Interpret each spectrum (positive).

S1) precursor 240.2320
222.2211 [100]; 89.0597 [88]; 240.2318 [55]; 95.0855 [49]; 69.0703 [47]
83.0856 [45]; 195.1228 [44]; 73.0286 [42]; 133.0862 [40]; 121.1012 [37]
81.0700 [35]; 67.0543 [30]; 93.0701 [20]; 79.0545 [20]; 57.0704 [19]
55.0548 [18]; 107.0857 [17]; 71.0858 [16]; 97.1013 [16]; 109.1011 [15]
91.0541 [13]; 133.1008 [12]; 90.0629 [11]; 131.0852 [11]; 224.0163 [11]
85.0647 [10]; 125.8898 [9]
The ion is C15H30NO+. Retention time: 3.7 min.
Fragment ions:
- 55.0548 C4H7+
- 57.0704 C4H9+
- 67.0543 C5H7+
- 69.0703 C5H9+
- 71.0858 C5H11+
- 79.0545 C6H7+
- 81.0700 C6H9+
- 83.0856 C6H11+
- 85.0647 C5H9O+
- 91.0541 C7H7+
- 93.0701 C7H9+
- 95.0855 C7H11+
- 97.1013 C7H13+
- 107.0857 C8H11+
- 109.1011 C8H13+
- 121.1012 C9H13+
- 222.2211 C15H28N+ (loss of H2O)
- 240.2318 precursor

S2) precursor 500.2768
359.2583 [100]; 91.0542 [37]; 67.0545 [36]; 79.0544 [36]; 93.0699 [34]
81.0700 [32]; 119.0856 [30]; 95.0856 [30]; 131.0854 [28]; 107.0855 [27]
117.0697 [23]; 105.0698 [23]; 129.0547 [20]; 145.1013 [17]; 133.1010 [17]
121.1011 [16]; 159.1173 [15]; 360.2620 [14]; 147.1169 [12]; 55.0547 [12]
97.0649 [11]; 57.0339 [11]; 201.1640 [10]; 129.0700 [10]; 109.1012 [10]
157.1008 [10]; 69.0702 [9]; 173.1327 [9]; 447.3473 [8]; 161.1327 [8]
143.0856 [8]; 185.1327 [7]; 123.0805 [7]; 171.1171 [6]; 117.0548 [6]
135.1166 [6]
Level 3: LPE 20:5 | C25H42NO7P | [M+H]+. Retention time: 3.9 min.
Fragment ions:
- 55.0547 C4H7+
- 57.0339 C3H5O+
- 67.0545 C5H7+
- 69.0702 C5H9+
- 79.0544 C6H7+
- 81.0700 C6H9+
- 91.0542 C7H7+
- 93.0699 C7H9+
- 95.0856 C7H11+
- 97.0649 C6H9O+
- 105.0698 C8H9+
- 107.0855 C8H11+
- 109.1012 C8H13+
- 117.0548 C5H9O3+
- 117.0697 C9H9+
- 119.0856 C9H11+
- 121.1011 C9H13+
- 123.0805 C8H11O+
- 129.0547 C6H9O3+
- 129.0700 C10H9+
- 131.0854 C10H11+
- 133.1010 C10H13+
- 135.1166 C10H15+
- 143.0856 C11H11+
- 145.1013 C11H13+
- 147.1169 C11H15+
- 157.1008 C12H13+
- 159.1173 C12H15+
- 161.1327 C12H17+
- 171.1171 C13H15+
- 173.1327 C13H17+
- 185.1327 C14H17+
- 201.1640 C15H21+
- 359.2583 C23H35O3+

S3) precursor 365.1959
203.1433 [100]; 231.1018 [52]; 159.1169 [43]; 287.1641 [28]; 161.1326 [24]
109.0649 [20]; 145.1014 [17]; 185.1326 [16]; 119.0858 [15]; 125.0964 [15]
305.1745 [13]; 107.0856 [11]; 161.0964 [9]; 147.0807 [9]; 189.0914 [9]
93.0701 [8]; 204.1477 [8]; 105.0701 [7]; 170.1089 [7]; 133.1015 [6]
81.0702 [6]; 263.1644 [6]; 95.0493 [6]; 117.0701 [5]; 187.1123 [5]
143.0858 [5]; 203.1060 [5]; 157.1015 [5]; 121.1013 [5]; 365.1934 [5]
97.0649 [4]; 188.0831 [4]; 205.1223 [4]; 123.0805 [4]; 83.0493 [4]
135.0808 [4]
The ion is C20H29O6+. Retention time: 3.4 min.
Fragment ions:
- 81.0702 C6H9+
- 83.0493 C5H7O+
- 93.0701 C7H9+
- 95.0493 C6H7O+
- 97.0649 C6H9O+
- 105.0701 C8H9+
- 107.0856 C8H11+
- 109.0649 C7H9O+
- 117.0701 C9H9+
- 119.0858 C9H11+
- 121.1013 C9H13+
- 123.0805 C8H11O+
- 125.0964 C8H13O+
- 133.1015 C10H13+
- 143.0858 C11H11+
- 145.1014 C11H13+
- 147.0807 C10H11O+
- 157.1015 C12H13+
- 159.1169 C12H15+
- 161.0964 C11H13O+
- 161.1326 C12H17+
- 185.1326 C14H17+
- 187.1123 C13H15O+
- 189.0914 C12H13O2+
- 203.1060 C13H15O2+
- 203.1433 C14H19O+
- 205.1223 C13H17O2+
- 231.1018 C14H15O3+
- 263.1644 C16H23O3+
- 287.1641 C18H23O3+ (loss of C2H6O3)
- 305.1745 C18H25O4+ (loss of C2H4O2)
- 365.1934 precursor

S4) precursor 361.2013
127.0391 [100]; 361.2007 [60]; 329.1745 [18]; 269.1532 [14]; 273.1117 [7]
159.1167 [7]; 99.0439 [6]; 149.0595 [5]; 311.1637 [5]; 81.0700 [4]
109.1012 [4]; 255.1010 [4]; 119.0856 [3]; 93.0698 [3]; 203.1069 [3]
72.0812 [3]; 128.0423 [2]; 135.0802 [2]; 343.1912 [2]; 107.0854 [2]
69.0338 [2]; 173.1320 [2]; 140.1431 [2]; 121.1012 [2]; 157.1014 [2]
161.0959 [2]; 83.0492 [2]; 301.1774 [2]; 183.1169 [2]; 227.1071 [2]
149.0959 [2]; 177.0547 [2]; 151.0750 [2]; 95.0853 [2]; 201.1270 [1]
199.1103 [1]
The ion is C21H29O5+. Retention time: 3.4 min.
Fragment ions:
- 81.0700 C6H9+
- 99.0439 C5H7O2+
- 127.0391 C6H7O3+
- 149.0595 C9H9O2+
- 159.1167 C12H15+
- 269.1532 C18H21O2+ (loss of C3H8O3)
- 273.1117 C16H17O4+ (loss of C5H12O)
- 311.1637 C20H23O3+ (loss of CH6O2)
- 329.1745 C20H25O4+ (loss of CH4O)
- 361.2007 precursor

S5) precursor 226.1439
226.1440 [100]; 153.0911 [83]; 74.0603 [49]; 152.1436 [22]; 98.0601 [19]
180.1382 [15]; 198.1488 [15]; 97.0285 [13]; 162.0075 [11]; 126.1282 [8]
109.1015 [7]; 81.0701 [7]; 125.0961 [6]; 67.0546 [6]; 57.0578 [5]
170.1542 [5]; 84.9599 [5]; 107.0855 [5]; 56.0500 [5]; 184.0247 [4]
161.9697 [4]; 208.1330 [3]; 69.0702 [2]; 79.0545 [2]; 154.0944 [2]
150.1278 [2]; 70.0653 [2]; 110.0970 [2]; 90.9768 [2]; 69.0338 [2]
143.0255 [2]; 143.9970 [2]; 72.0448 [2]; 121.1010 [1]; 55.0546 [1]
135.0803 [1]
Likely formula C12H19NO3 ([M+H]+, ion C12H20NO3+). Retention time: 3.3 min.
Fragment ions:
- 56.0500 C3H6N+
- 67.0546 C5H7+
- 74.0603 C3H8NO+
- 81.0701 C6H9+
- 97.0285 C5H5O2+
- 98.0601 C5H8NO+
- 107.0855 C8H11+
- 109.1015 C8H13+
- 125.0961 C8H13O+
- 126.1282 C8H16N+
- 152.1436 C10H18N+ (loss of C2H2O3)
- 153.0911 C9H13O2+ (loss of C3H7NO)
- 170.1542 C10H20NO+ (loss of C2O2)
- 180.1382 C11H18NO+ (loss of CH2O2)
- 198.1488 C11H20NO2+ (loss of CO)
- 226.1440 precursor

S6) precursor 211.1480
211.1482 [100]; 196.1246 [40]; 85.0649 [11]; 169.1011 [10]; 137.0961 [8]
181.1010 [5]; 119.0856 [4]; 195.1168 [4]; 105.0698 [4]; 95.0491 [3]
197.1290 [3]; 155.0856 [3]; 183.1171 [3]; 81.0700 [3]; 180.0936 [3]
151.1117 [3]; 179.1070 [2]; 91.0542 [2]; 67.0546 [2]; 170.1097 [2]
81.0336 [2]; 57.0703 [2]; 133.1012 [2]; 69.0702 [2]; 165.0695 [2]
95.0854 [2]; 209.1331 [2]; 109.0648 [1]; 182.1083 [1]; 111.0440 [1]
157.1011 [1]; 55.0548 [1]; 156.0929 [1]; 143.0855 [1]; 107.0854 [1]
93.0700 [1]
The ion is C16H19+. Retention time: 3.7 min.
Fragment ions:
- 57.0703 C4H9+
- 67.0546 C5H7+
- 69.0702 C5H9+
- 81.0700 C6H9+
- 91.0542 C7H7+
- 95.0854 C7H11+
- 105.0698 C8H9+
- 119.0856 C9H11+ (loss of C7H8)
- 133.1012 C10H13+ (loss of C6H6)
- 155.0856 C12H11+ (loss of C4H8)
- 169.1011 C13H13+ (loss of C3H6)
- 181.1010 C14H13+ (loss of C2H6)
- 183.1171 C14H15+ (loss of C2H4)
- 195.1168 C15H15+ (loss of CH4)
- 196.1246 C15H16+•
- 211.1482 precursor

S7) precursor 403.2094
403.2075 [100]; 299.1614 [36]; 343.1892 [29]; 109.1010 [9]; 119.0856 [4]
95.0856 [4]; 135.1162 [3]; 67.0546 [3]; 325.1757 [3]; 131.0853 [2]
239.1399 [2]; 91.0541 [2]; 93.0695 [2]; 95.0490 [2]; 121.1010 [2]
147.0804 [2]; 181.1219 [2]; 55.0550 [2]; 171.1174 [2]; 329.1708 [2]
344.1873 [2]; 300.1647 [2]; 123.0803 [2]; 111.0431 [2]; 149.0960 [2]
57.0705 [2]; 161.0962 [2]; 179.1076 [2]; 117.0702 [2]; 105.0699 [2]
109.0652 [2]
The ion is C21H32NaO6+. Retention time: 3.4 min.
Fragment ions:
- 55.0550 C4H7+
- 57.0705 C4H9+
- 67.0546 C5H7+
- 91.0541 C7H7+
- 93.0695 C7H9+
- 95.0490 C6H7O+
- 95.0856 C7H11+
- 105.0699 C8H9+
- 109.0652 C7H9O+
- 109.1010 C8H13+
- 111.0431 C6H7O2+
- 117.0702 C9H9+
- 119.0856 C9H11+
- 121.1010 C9H13+
- 123.0803 C8H11O+
- 131.0853 C10H11+
- 135.1162 C10H15+
- 147.0804 C10H11O+
- 149.0960 C10H13O+
- 161.0962 C11H13O+
- 171.1174 C13H15+
- 179.1076 C11H15O2+
- 181.1219 C11H17O2+
- 239.1399 C15H20NaO+
- 299.1614 C17H24NaO3+
- 343.1892 C19H28NaO4+ (loss of C2H4O2)
- 403.2075 precursor

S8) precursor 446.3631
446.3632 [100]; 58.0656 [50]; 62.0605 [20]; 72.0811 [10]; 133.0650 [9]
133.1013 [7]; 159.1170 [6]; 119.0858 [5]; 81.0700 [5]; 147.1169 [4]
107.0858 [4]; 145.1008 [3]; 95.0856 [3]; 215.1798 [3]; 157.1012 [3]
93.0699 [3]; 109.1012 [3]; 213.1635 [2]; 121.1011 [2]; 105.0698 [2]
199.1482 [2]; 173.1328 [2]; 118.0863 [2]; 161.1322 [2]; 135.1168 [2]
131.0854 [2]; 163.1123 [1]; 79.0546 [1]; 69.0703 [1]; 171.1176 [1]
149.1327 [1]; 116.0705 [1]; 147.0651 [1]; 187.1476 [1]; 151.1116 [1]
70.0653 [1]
Formula only (level 4): C28H47NO3, [M+H]+. Retention time: 3.5 min.
Fragment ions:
- 58.0656 C3H8N+
- 62.0605 C2H8NO+
- 72.0811 C4H10N+
- 81.0700 C6H9+
- 93.0699 C7H9+
- 95.0856 C7H11+
- 107.0858 C8H11+
- 109.1012 C8H13+
- 119.0858 C9H11+
- 121.1011 C9H13+
- 133.0650 C9H9O+
- 133.1013 C10H13+
- 145.1008 C11H13+
- 147.1169 C11H15+
- 157.1012 C12H13+
- 159.1170 C12H15+
- 213.1635 C16H21+
- 215.1798 C16H23+
- 446.3632 precursor

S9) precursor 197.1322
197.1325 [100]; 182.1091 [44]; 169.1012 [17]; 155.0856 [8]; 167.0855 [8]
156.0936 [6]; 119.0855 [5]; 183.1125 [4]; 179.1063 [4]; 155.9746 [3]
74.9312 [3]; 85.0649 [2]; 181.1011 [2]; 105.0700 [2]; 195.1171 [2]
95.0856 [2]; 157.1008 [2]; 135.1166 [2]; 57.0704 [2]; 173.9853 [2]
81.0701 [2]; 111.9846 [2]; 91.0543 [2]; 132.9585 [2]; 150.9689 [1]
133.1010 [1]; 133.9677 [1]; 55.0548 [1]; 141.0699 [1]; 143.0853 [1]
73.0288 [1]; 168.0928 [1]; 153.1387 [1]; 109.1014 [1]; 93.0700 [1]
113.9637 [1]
The ion is C15H17+. Retention time: 3.7 min.
Fragment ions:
- 57.0704 C4H9+
- 81.0701 C6H9+
- 95.0856 C7H11+
- 105.0700 C8H9+ (loss of C7H8)
- 119.0855 C9H11+ (loss of C6H6)
- 155.0856 C12H11+ (loss of C3H6)
- 156.0936 C12H12+•
- 157.1008 C12H13+ (loss of C3H4)
- 167.0855 C13H11+ (loss of C2H6)
- 169.1012 C13H13+ (loss of C2H4)
- 181.1011 C14H13+ (loss of CH4)
- 182.1091 C14H14+•
- 197.1325 precursor

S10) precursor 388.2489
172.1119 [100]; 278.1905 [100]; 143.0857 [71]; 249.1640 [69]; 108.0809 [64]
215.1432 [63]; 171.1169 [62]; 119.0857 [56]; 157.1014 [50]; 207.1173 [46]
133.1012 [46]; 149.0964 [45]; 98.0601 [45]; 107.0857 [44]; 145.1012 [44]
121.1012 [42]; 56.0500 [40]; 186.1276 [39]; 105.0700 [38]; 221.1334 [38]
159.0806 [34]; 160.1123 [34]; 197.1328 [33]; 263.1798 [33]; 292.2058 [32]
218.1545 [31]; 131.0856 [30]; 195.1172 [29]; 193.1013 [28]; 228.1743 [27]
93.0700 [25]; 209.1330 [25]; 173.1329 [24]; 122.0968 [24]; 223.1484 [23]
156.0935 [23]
Likely formula C23H33NO4 ([M+H]+, ion C23H34NO4+). Retention time: 3.5 min.
Fragment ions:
- 56.0500 C3H6N+
- 93.0700 C7H9+
- 98.0601 C5H8NO+
- 105.0700 C8H9+
- 107.0857 C8H11+
- 108.0809 C7H10N+
- 119.0857 C9H11+
- 121.1012 C9H13+
- 122.0968 C8H12N+
- 131.0856 C10H11+
- 133.1012 C10H13+
- 143.0857 C11H11+
- 145.1012 C11H13+
- 149.0964 C10H13O+
- 156.0935 C12H12+•
- 157.1014 C12H13+
- 159.0806 C11H11O+
- 160.1123 C11H14N+
- 171.1169 C13H15+
- 172.1119 C12H14N+
- 173.1329 C13H17+
- 186.1276 C13H16N+
- 193.1013 C15H13+
- 195.1172 C15H15+
- 197.1328 C15H17+
- 207.1173 C16H15+
- 209.1330 C16H17+
- 215.1432 C15H19O+
- 218.1545 C14H20NO+
- 223.1484 C17H19+
- 228.1743 C16H22N+
- 263.1798 C20H23+
- 278.1905 C20H24N+
- 292.2058 C21H26N+ (loss of C2H8O4)

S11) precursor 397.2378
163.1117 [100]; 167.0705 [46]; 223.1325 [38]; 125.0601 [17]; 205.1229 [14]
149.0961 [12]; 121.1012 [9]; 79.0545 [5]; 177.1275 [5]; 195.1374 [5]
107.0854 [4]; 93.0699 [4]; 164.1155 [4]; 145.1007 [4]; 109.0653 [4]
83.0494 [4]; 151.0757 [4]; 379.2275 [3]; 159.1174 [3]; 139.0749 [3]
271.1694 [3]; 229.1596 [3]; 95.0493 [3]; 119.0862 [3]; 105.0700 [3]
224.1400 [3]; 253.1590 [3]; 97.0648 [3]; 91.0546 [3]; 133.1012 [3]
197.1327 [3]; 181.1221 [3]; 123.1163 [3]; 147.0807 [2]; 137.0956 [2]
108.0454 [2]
Tentative composition C25H33O4+. This ion alone may not settle the call. Retention time: 3.3 min.
Fragment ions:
- 79.0545 C6H7+
- 107.0854 C8H11+
- 121.1012 C9H13+
- 125.0601 C7H9O2+
- 149.0961 C10H13O+
- 163.1117 C11H15O+
- 167.0705 C9H11O3+
- 177.1275 C12H17O+
- 195.1374 C12H19O2+
- 205.1229 C13H17O2+
- 223.1325 C13H19O3+

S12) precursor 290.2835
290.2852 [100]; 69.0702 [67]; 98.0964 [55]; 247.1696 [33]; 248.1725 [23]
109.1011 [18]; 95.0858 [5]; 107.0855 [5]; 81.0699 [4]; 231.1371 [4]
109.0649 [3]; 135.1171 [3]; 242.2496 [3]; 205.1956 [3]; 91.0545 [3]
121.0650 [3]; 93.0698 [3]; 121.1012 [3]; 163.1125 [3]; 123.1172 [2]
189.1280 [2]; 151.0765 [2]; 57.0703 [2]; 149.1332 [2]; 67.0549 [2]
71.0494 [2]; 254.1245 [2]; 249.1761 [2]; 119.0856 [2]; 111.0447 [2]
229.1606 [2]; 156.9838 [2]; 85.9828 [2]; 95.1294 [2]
The ion is C20H36N+. Retention time: 3.8 min.
Fragment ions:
- 69.0702 C5H9+
- 81.0699 C6H9+
- 95.0858 C7H11+
- 98.0964 C6H12N+
- 107.0855 C8H11+
- 109.1011 C8H13+
- 135.1171 C10H15+
- 205.1956 C15H25+ (loss of C5H11N)
- 290.2852 precursor

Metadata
Source given for the study: environmental samples
Mass spectrometer: Q Exactive
Study design: Untargeted LC-MS/MS metabolomics of environmental samples from the Earth Microbiome Project 500 (EMP500) sample set. The runs are samples spread over plates, plus blanks, washes and standard mixes.
Preparation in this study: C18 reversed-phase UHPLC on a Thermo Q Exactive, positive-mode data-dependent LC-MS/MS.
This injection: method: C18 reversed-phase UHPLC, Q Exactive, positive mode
Data set: EMP 500 Metabolomics
